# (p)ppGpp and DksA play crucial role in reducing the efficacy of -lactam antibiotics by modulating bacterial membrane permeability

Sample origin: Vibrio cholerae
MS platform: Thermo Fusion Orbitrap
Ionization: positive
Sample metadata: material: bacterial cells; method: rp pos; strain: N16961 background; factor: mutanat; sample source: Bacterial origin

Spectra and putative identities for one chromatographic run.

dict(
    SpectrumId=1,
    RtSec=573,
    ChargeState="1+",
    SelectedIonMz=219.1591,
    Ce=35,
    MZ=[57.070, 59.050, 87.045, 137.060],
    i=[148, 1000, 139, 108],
    ion=["C4H9+", "C3H7O+", "C4H7O2+", ""]
)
Likely formula C11H22O4 ([M+H]+, ion C11H23O4+).

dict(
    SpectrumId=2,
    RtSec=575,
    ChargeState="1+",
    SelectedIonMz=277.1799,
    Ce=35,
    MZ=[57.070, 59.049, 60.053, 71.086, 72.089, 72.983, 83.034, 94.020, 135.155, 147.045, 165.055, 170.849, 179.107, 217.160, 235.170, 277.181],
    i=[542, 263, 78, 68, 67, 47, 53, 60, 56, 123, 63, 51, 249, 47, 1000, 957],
    ion=["C4H9+", "C3H7O+", "", "C5H11+", "", "", "", "", "", "C9H7O2+", "C9H9O3+", "", "C11H15O2+", "C15H21O+", "C15H23O2+", "precursor"]
)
Ion formula C17H25O3+; adduct and structure open.

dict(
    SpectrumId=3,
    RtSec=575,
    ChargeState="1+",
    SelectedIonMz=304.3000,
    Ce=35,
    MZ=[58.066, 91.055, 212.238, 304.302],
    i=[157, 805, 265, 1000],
    ion=["C3H8N+", "C7H7+", "C14H30N+", "precursor"]
)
Benzododecinium, CCCCCCCCCCCC[N+](C)(C)Cc1ccccc1 or a close isomer (C21H38N, [M]+). Likely class: Benzene and substituted derivatives.
Chance of each structure for C21H38N [M]+: Benzododecinium, CCCCCCCCCCCC[N+](C)(C)Cc1ccccc1 0.97; none of these 0.03

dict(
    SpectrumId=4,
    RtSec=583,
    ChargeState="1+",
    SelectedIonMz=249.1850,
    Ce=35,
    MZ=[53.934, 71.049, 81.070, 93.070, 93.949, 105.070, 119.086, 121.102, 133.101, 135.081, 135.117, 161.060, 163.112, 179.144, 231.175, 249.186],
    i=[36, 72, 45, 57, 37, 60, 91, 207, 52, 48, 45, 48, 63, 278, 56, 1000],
    ion=["", "C4H7O+", "C6H9+", "C7H9+", "", "C8H9+", "C9H11+", "C9H13+", "C10H13+", "C9H11O+", "C10H15+", "", "C11H15O+", "C12H19O+", "C16H23O+", "precursor"]
)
Ion formula C16H25O2+; adduct and structure open.

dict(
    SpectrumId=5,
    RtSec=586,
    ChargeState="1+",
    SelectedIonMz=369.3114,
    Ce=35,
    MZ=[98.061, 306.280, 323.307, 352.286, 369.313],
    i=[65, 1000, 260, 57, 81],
    ion=["C5H8NO+", "C20H36NO+", "C20H39N2O+", "C21H38NO3+", "precursor"]
)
Likely formula C21H40N2O3 ([M+H]+, ion C21H41N2O3+).

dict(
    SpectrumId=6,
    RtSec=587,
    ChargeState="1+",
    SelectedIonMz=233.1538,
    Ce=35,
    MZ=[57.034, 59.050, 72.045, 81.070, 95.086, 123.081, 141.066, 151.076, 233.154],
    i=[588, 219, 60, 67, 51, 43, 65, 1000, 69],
    ion=["C3H5O+", "C3H7O+", "", "C6H9+", "C7H11+", "C8H11O+", "", "C9H11O2+", "precursor"]
)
Ion formula C15H21O2+; adduct and structure open.

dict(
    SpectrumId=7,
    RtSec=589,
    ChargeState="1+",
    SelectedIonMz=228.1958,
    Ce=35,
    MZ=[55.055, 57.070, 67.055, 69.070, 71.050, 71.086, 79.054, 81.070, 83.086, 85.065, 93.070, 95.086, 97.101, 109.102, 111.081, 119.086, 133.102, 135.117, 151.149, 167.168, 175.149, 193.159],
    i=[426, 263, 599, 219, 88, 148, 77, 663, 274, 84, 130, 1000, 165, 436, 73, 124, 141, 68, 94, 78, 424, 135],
    ion=["C4H7+", "C4H9+", "C5H7+", "C5H9+", "C4H7O+", "C5H11+", "C6H7+", "C6H9+", "C6H11+", "C5H9O+", "C7H9+", "C7H11+", "C7H13+", "C8H13+", "C7H11O+", "C9H11+", "C10H13+", "C10H15+", "C11H19+", "", "C13H19+", "C13H21O+"]
)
Ion formula C13H26NO2+; adduct and structure open.

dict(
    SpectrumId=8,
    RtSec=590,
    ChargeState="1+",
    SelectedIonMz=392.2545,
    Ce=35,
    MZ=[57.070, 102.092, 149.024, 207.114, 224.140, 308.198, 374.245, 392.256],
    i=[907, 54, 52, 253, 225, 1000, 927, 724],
    ion=["C4H9+", "C5H12NO+", "C8H5O3+", "C11H15N2O2+", "C11H18N3O2+", "C16H26N3O3+", "C21H32N3O3+", "precursor"]
)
Tentative composition C21H34N3O4+.

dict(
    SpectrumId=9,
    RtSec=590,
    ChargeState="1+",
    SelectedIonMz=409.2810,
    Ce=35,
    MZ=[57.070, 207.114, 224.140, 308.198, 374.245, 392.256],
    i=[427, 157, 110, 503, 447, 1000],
    ion=["C4H9+", "C11H15N2O2+", "C11H18N3O2+", "C16H26N3O3+", "C21H32N3O3+", "C21H34N3O4+"]
)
Tentative composition C21H37N4O4+.

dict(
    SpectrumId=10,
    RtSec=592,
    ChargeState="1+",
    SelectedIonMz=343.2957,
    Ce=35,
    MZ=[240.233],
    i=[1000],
    ion=["C15H30NO+"]
)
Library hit: Lauramidopropyl betaine; C19H38N2O3; [M+H]+; CCCCCCCCCCCC(=O)NCCC[N+](C)(C)CC(=O)[O-]. Chain isomers are possible. Belongs to Carboxylic acids and derivatives.

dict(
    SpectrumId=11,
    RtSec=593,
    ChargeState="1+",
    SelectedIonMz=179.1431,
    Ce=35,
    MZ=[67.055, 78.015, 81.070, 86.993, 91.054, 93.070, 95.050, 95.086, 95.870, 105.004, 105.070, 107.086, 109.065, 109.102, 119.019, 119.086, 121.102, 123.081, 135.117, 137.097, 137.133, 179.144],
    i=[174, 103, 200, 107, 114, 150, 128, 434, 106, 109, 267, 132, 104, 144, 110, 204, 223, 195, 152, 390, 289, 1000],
    ion=["C5H7+", "", "C6H9+", "", "C7H7+", "C7H9+", "C6H7O+", "C7H11+", "", "", "C8H9+", "C8H11+", "C7H9O+", "C8H13+", "", "C9H11+", "C9H13+", "C8H11O+", "C10H15+", "C9H13O+", "C10H17+", "precursor"]
)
Likely formula C12H18O ([M+H]+, ion C12H19O+).

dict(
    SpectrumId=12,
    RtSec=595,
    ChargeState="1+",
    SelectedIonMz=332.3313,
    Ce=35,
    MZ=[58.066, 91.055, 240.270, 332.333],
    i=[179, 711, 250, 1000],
    ion=["C3H8N+", "C7H7+", "C16H34N+", "precursor"]
)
Benzyl-dimethyl-tetradecylammonium, CCCCCCCCCCCCCC[N+](C)(C)Cc1ccccc1 or a close isomer (C23H42N, [M]+). Likely class: Benzene and substituted derivatives.
Chance of each structure for C23H42N [M]+: Benzyl-dimethyl-tetradecylammonium, CCCCCCCCCCCCCC[N+](C)(C)Cc1ccccc1 0.97; none of these 0.03

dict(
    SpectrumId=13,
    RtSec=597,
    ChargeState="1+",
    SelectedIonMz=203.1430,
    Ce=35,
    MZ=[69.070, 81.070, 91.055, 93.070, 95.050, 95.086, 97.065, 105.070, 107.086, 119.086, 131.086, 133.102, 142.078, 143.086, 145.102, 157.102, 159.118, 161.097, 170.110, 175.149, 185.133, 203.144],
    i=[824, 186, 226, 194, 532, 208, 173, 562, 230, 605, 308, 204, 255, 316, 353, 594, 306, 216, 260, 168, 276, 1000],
    ion=["C5H9+", "C6H9+", "C7H7+", "C7H9+", "C6H7O+", "C7H11+", "C6H9O+", "C8H9+", "C8H11+", "C9H11+", "C10H11+", "C10H13+", "C11H10+•", "C11H11+", "C11H13+", "C12H13+", "C12H15+", "C11H13O+", "C13H14+•", "C13H19+", "C14H17+", "precursor"]
)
Ion formula C14H19O+; adduct and structure open.

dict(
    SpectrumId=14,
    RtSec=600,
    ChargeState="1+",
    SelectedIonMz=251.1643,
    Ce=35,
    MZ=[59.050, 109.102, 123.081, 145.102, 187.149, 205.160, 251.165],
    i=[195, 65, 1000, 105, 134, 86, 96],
    ion=["C3H7O+", "C8H13+", "C8H11O+", "C11H13+", "C14H19+", "C14H21O+", "precursor"]
)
Ion formula C15H23O3+; adduct and structure open.

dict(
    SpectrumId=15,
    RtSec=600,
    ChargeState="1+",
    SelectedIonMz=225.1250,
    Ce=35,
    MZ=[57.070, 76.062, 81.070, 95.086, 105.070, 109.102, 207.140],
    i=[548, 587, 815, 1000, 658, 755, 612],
    ion=["C4H9+", "", "C6H9+", "C7H11+", "C8H9+", "C8H13+", ""]
)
Ion formula C14H18NaO+; adduct and structure open. This ion alone may not settle the call.

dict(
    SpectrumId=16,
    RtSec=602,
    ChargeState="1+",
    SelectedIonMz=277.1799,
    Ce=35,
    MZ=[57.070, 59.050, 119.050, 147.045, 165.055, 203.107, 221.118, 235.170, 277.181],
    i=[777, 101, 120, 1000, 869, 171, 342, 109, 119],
    ion=["C4H9+", "C3H7O+", "C8H7O+", "C9H7O2+", "C9H9O3+", "C13H15O2+", "C13H17O3+", "C15H23O2+", "precursor"]
)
Ion formula C17H25O3+; adduct and structure open. Likely class: Cinnamic acids and derivatives.

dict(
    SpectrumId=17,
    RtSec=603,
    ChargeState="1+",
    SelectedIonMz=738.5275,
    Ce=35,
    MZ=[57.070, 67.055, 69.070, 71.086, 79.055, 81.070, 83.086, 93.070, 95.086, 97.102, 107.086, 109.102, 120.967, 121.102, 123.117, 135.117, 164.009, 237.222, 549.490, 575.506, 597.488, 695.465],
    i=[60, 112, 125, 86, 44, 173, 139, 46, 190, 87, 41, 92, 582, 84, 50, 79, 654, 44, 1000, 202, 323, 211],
    ion=["C4H9+", "C5H7+", "C5H9+", "C5H11+", "C6H7+", "C6H9+", "C6H11+", "C7H9+", "C7H11+", "C7H13+", "C8H11+", "C8H13+", "", "C9H13+", "C9H15+", "C10H15+", "", "C16H29O+", "C35H65O4+", "C37H67O4+", "C32H70O7P+", ""]
)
Likely formula C38H73O10P ([M+NH4]+, ion C38H77NO10P+). Likely class: Glycerophospholipids.

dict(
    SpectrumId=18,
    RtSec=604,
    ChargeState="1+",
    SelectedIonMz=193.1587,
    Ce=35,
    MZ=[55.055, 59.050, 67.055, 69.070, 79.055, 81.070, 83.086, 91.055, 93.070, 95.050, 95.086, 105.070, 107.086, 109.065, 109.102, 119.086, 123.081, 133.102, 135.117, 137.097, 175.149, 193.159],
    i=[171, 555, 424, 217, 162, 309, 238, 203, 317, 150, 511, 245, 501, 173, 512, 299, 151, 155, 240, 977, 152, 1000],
    ion=["C4H7+", "C3H7O+", "C5H7+", "C5H9+", "C6H7+", "C6H9+", "C6H11+", "C7H7+", "C7H9+", "C6H7O+", "C7H11+", "C8H9+", "C8H11+", "C7H9O+", "C8H13+", "C9H11+", "C8H11O+", "C10H13+", "C10H15+", "C9H13O+", "C13H19+", "precursor"]
)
Ion formula C13H21O+; adduct and structure open.

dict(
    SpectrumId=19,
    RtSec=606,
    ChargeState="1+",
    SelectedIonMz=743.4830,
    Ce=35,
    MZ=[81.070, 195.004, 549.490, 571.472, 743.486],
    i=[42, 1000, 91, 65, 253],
    ion=["C6H9+", "C3H9NaO6P+", "C35H65O4+", "C35H64NaO4+", "precursor"]
)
Likely formula C38H73O10P ([M+Na]+, ion C38H73NaO10P+). Likely class: Glycerophospholipids.

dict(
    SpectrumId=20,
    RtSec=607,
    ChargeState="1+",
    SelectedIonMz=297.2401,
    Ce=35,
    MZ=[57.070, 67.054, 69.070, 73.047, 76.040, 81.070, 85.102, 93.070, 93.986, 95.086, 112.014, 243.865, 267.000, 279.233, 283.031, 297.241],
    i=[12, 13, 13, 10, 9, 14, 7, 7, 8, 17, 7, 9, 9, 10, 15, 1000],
    ion=["C4H9+", "C5H7+", "C5H9+", "", "", "C6H9+", "C6H13+", "C7H9+", "", "C7H11+", "", "", "", "", "", "precursor"]
)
Likely formula C16H34O3 ([M+Na]+, ion C16H34NaO3+). This ion alone may not settle the call.

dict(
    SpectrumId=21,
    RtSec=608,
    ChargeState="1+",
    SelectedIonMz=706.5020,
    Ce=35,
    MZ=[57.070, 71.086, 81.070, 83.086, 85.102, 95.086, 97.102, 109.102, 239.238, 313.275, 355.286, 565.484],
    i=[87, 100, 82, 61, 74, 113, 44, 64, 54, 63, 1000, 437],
    ion=["C4H9+", "C5H11+", "C6H9+", "C6H11+", "C6H13+", "C7H11+", "C7H13+", "C8H13+", "C16H31O+", "C19H37O3+", "C21H39O4+", "C35H65O5+"]
)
Tentative composition C37H73NO9P+. Likely class: Glycerophospholipids.

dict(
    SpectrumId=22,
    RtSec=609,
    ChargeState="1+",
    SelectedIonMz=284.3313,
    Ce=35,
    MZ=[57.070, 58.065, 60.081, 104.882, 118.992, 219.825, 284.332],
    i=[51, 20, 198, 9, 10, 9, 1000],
    ion=["C4H9+", "C3H8N+", "C3H10N+", "", "", "", "precursor"]
)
Likely formula C19H42N ([M]+, ion C19H42N+). Likely class: Organonitrogen compounds.
Chance of each structure for C19H42N [M]+: cetrimonium, CCCCCCCCCCCCCCCC[N+](C)(C)C 0.17; none of these 0.83

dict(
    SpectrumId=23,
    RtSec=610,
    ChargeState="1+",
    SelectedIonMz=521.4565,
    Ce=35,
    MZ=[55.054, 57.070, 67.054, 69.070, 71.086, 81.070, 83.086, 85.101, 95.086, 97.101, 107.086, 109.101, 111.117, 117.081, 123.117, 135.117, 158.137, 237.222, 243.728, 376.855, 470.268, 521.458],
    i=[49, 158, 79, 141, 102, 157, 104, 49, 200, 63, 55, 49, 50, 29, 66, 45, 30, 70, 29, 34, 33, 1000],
    ion=["C4H7+", "C4H9+", "C5H7+", "C5H9+", "C5H11+", "C6H9+", "C6H11+", "C6H13+", "C7H11+", "C7H13+", "C8H11+", "C8H13+", "C8H15+", "", "C9H15+", "C10H15+", "", "C16H29O+", "", "", "", "precursor"]
)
Ion formula C33H61O4+; adduct and structure open. Likely class: Glycerolipids.

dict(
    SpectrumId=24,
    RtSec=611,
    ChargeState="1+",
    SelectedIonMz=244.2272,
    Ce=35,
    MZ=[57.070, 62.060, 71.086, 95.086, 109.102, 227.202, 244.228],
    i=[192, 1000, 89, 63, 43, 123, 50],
    ion=["C4H9+", "C2H8NO+", "C5H11+", "C7H11+", "C8H13+", "C14H27O2+", "precursor"]
)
Neutral formula C14H29NO2 ([M+H]+); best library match N-lauroylethanolamine, SMILES CCCCCCCCCCCC(=O)NCCO. Chain, branch and double-bond positions are not determined. Belongs to Organonitrogen compounds.

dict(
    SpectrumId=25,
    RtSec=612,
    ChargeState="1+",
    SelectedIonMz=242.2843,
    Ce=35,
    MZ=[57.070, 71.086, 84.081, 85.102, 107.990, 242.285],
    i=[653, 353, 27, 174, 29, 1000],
    ion=["C4H9+", "C5H11+", "", "C6H13+", "", "precursor"]
)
Ion formula C16H36N+; adduct and structure open. Likely class: Organonitrogen compounds.
